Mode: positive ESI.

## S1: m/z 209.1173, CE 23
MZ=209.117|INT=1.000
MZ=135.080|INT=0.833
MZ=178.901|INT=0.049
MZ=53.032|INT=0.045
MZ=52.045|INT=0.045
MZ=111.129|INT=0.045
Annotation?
The ion is C12H17O3+. RT = 23.6 min.
Fragment ions: 135.080 C9H11O+ loss of C3H6O2; 209.117 C12H17O3+ precursor

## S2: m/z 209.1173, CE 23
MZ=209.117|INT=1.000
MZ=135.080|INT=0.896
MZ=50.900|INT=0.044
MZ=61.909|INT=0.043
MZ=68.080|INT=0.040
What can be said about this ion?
The ion is C12H17O3+. RT = 23.7 min.
Fragment ions: 135.080 C9H11O+ loss of C3H6O2; 209.117 C12H17O3+ precursor

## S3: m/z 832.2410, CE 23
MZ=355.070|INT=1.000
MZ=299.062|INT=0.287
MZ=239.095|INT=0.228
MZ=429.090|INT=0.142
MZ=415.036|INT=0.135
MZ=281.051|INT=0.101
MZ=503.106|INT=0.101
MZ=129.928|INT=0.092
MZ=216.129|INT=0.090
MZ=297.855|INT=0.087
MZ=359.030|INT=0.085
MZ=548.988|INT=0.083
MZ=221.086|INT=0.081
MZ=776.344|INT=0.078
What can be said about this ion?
No confident match or formula. RT = 23.9 min

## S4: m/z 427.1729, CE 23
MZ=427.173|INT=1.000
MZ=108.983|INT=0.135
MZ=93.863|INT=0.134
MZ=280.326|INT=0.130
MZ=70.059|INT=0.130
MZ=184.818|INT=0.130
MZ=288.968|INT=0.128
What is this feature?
Not annotated. RT = 23.9 min

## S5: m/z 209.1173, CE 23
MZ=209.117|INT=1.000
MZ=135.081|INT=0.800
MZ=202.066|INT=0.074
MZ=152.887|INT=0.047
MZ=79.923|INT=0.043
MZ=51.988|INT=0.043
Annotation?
The ion is C12H17O3+. RT = 23.9 min.
Fragment ions: 135.081 C9H11O+ loss of C3H6O2; 209.117 C12H17O3+ precursor

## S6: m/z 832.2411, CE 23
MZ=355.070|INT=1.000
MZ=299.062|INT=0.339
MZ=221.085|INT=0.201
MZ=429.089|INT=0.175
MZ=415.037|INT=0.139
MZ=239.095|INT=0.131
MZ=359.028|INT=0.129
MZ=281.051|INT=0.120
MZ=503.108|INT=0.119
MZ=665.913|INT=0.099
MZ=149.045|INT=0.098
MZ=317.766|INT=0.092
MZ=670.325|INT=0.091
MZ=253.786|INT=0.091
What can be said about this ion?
No annotation. RT = 24.0 min

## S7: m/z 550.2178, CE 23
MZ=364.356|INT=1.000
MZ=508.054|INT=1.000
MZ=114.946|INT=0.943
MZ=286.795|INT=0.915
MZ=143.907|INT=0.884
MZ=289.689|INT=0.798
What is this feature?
No annotation. RT = 24.2 min

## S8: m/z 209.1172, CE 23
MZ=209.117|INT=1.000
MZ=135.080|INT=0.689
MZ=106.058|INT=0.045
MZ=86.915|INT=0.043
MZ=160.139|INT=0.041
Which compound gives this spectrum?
The ion is C12H17O3+. RT = 24.3 min.
Fragment ions: 135.080 C9H11O+ loss of C3H6O2; 209.117 C12H17O3+ precursor

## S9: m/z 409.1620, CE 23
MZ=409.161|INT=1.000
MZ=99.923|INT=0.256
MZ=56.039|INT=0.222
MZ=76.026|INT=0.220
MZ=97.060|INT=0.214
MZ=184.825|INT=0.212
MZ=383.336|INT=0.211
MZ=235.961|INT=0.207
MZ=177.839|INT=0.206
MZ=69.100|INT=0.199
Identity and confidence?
No annotation. RT = 24.3 min

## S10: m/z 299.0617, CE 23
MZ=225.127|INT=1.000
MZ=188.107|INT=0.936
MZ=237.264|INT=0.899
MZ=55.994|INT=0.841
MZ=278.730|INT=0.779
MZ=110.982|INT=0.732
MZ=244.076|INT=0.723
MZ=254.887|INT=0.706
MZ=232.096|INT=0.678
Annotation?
Not annotated. RT = 24.3 min

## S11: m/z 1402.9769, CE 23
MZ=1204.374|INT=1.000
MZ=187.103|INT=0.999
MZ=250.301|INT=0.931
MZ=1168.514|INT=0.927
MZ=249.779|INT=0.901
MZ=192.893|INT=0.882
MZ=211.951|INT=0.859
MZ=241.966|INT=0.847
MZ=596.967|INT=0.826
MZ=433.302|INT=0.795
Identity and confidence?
Unassigned. RT = 24.4 min

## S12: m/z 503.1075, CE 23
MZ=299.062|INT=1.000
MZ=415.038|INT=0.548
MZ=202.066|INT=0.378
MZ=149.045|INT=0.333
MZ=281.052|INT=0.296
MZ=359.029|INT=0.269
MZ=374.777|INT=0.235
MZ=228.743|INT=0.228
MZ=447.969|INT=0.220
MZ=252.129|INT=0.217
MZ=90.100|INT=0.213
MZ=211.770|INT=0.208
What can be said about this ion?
No confident match or formula. RT = 24.6 min

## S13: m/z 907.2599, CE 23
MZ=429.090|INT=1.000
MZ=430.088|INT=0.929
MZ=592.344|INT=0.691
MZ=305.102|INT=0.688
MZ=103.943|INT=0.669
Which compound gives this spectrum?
Unknown. RT = 24.6 min

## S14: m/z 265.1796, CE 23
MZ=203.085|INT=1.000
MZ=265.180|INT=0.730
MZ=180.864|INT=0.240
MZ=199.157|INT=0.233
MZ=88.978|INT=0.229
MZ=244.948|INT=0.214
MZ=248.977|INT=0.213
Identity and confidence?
Unassigned. RT = 24.8 min

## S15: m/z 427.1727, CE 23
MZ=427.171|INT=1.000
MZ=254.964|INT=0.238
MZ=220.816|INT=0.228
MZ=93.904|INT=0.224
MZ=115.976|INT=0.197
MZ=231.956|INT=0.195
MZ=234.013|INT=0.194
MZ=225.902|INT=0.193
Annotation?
No confident match or formula. RT = 24.9 min

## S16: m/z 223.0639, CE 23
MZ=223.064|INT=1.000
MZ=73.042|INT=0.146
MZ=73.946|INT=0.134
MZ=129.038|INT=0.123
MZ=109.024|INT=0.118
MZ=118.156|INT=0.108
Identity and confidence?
Not annotated. RT = 25.0 min

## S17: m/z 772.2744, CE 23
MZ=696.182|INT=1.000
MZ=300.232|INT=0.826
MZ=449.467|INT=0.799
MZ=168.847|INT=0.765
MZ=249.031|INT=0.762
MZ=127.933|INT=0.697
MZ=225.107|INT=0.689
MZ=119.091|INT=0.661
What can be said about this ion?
Unknown. RT = 25.1 min

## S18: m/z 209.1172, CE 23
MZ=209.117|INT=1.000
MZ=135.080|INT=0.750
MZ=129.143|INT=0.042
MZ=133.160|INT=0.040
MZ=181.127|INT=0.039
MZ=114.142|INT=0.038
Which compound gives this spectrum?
The ion is C12H17O3+. RT = 25.2 min.
Fragment ions: 135.080 C9H11O+ loss of C3H6O2; 209.117 C12H17O3+ precursor

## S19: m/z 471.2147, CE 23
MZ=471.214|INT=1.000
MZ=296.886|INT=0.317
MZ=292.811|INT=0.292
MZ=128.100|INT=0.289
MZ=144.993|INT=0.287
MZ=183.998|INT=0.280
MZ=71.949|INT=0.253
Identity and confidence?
Not annotated. RT = 25.3 min

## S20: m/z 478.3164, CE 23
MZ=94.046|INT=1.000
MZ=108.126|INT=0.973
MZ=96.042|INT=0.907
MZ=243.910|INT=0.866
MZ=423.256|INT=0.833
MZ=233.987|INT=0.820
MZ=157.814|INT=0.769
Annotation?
No annotation. RT = 25.4 min

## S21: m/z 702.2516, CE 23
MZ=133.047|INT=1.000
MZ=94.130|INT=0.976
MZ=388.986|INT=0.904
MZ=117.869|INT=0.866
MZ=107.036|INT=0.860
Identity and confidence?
Not annotated. RT = 25.4 min

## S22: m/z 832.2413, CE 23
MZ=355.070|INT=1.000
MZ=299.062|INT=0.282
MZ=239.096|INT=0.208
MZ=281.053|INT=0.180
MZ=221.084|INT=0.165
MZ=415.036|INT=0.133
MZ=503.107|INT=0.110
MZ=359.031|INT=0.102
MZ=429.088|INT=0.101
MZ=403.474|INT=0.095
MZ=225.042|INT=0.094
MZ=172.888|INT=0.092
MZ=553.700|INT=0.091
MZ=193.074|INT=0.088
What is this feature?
Unknown. RT = 25.5 min

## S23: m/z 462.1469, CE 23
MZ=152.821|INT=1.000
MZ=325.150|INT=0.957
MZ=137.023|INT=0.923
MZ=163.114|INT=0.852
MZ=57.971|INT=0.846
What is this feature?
Not annotated. RT = 25.6 min

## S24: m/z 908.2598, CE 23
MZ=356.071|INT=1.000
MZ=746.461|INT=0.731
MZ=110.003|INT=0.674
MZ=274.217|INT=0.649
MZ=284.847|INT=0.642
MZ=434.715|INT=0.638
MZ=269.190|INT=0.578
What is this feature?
No annotation. RT = 25.8 min

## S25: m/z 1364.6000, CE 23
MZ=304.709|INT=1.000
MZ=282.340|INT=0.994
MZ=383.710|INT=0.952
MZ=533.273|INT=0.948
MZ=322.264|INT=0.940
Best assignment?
Not annotated. RT = 25.9 min

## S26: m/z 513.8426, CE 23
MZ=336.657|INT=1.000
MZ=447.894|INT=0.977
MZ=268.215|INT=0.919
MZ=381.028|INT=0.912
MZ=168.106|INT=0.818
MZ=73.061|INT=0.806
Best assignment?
Unknown. RT = 26.0 min

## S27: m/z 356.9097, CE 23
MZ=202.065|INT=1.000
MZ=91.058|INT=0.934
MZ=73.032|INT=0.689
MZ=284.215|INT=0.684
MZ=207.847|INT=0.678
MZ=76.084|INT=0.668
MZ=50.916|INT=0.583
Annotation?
No annotation. RT = 26.1 min

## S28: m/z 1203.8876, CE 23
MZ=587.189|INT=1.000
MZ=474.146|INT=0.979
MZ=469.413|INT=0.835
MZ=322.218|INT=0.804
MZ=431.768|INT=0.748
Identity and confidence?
Unassigned. RT = 26.2 min

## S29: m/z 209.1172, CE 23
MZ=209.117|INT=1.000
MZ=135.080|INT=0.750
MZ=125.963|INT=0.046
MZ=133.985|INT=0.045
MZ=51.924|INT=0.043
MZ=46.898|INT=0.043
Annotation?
The ion is C12H17O3+. RT = 26.2 min.
Fragment ions: 135.080 C9H11O+ loss of C3H6O2; 209.117 C12H17O3+ precursor

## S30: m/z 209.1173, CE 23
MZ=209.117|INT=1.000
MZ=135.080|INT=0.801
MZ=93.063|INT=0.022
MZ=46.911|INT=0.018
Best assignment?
The ion is C12H17O3+. RT = 26.4 min.
Fragment ions: 135.080 C9H11O+ loss of C3H6O2; 209.117 C12H17O3+ precursor

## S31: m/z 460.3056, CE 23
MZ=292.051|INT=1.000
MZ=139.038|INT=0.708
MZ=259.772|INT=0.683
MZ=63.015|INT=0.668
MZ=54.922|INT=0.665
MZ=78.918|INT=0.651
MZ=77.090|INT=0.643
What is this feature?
Unassigned. RT = 26.4 min

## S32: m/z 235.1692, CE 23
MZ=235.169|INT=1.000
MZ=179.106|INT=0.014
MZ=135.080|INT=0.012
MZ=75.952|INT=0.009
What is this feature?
The ion is C15H23O2+. RT = 26.4 min.
Fragment ions: 135.080 C9H11O+; 179.106 C11H15O2+ loss of C4H8; 235.169 C15H23O2+ precursor

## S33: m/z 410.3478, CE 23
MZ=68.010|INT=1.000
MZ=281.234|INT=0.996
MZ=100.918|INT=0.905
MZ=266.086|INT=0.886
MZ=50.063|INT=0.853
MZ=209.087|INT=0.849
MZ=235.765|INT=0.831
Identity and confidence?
No annotation. RT = 26.5 min

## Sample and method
Species: Homo sapiens
Instrument: Thermo Orbitrap Exploris 240
Run details: treatment: HCMV infection (TB40/E-GFP); material: cultured fibroblast cells; time: 72 hours post infection; strain: HFF-hTERT fibroblasts
Dataset: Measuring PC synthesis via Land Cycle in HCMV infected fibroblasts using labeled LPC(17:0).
